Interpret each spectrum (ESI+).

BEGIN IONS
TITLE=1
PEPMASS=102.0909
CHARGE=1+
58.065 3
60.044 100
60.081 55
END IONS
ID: Fragments: 60.081 C3H10N+, 60.044 C2H6NO+. Ion formula probably C5H12NO+. Estimated probability 0.80. Observed at 8 s.

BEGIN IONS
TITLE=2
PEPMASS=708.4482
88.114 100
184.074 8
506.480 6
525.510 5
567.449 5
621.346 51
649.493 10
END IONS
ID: Unknown. Observed at 321 s.

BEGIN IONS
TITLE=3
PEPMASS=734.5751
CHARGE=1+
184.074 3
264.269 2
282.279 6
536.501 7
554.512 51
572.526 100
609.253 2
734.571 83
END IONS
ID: [M+H]+ of C40H79NO10. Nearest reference: HexCer 34:0;O4; the fit is partial. Class: hexosylceramide. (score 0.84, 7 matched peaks). Observed at 339 s.

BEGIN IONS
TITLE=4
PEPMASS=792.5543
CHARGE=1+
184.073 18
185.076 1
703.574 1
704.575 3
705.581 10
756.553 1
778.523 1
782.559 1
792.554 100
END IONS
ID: Fragments: 704.575 C43H79NO4P+, 184.073 C5H15NO4P+. Ion formula C45H79NO8P+; adduct and structure open. Class: Glycerophospholipids. Estimated probability 0.91. Observed at 346 s.

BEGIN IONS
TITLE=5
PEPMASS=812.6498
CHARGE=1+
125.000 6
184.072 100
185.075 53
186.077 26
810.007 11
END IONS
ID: Ion formula probably C47H91NO7P+. This ion alone may not settle the call. Estimated probability 0.54. Observed at 405 s.

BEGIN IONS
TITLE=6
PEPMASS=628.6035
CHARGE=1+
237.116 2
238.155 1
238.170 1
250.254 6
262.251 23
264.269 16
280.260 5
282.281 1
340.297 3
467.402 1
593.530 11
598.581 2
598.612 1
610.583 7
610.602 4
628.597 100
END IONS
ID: Fragment formulas: 264.269 C18H34N+, 250.254 C17H32N+. Fragments are those of a ceramide. Mass fits Cer 42:3;O2, C42H79NO3, as [M+H-H2O]+. Observed at 486 s.

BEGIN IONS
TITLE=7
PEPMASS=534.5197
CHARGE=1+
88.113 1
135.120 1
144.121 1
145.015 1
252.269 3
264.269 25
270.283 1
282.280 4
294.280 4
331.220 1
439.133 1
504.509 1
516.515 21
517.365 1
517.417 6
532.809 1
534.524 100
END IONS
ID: C35H68NO2+; most likely C35H69NO3 as [M+H-H2O]+. No structure assigned. Class: Sphingolipids. Estimated probability 0.99. Observed at 508 s.

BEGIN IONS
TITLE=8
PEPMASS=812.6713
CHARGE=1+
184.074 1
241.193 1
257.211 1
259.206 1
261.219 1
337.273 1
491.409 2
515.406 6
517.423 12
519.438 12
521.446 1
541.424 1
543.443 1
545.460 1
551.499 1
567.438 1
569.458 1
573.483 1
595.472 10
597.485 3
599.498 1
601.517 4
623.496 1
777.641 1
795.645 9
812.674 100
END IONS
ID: Assigned ions: 519.438 C33H59O4+, 517.423 C33H57O4+. [M+NH4]+ of TG 48:6, C51H86O6 (rule-based lipid annotation). Sum composition; the individual chains are not resolved. Observed at 554 s.

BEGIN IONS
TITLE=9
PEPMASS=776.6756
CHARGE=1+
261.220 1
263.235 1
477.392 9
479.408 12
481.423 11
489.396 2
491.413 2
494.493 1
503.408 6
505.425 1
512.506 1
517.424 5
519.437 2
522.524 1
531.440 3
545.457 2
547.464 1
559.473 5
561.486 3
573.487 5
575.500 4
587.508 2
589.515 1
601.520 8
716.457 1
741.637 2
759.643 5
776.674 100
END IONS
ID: Fragments: 481.423 C30H57O4+, 479.408 C30H55O4+. Ion formula C48H90NO6+; adduct and structure open. Estimated probability 0.99. Observed at 568 s.

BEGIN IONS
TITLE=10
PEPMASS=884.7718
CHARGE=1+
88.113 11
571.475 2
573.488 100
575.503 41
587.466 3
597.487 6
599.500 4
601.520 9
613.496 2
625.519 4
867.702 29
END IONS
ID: Main product ions: 601.520 C39H69O4+, 597.487 C39H65O4+, 575.503 C37H67O4+, 573.488 C37H65O4+. Ion formula C56H102NO6+; adduct and structure open. Class: Glycerolipids. Estimated probability 0.99. Observed at 569 s.

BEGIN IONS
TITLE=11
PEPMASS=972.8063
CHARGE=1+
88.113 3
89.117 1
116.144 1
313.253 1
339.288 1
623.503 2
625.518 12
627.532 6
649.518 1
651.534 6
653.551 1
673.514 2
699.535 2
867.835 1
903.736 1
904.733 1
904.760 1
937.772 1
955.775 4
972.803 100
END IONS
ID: Assigned ions: 955.775 C63H103O6+, 699.535 C47H71O4+, 651.534 C43H71O4+, 627.532 C41H71O4+, 625.518 C41H69O4+, 623.503 C41H67O4+. Ion formula probably C63H106NO6+. Observed at 612 s.

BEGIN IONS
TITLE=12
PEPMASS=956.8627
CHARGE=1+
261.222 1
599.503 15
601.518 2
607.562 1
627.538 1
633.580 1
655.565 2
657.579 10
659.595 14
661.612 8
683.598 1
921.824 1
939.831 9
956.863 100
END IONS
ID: Main product ions: 661.612 C43H81O4+, 659.595 C43H79O4+, 657.579 C43H77O4+, 599.503 C39H67O4+. Ion formula C61H114NO6+; adduct and structure open. Class: Glycerolipids. Estimated probability 1.00. Observed at 656 s.

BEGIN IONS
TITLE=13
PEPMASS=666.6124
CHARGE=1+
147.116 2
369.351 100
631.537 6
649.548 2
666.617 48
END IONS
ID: C45H80NO2+; most likely C45H76O2 as [M+NH4]+. No structure assigned. Estimated probability 0.99. Observed at 906 s.

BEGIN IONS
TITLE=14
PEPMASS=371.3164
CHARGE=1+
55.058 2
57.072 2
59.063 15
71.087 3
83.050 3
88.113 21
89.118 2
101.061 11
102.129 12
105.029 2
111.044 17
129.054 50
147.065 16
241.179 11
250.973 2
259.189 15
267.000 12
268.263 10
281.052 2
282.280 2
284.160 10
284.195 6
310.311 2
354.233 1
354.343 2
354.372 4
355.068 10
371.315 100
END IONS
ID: Peaks explained: 259.189 C14H27O4+, 147.065 C6H11O4+, 129.054 C6H9O3+, 111.044 C6H7O2+. Ion formula C22H43O4+; adduct and structure open. Estimated probability 0.93. Observed at 989 s.

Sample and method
Source: Homo sapiens
Material: plasma
Clinical group: healthy control
Method: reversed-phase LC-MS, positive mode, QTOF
Treatment: peak exercise
Dataset: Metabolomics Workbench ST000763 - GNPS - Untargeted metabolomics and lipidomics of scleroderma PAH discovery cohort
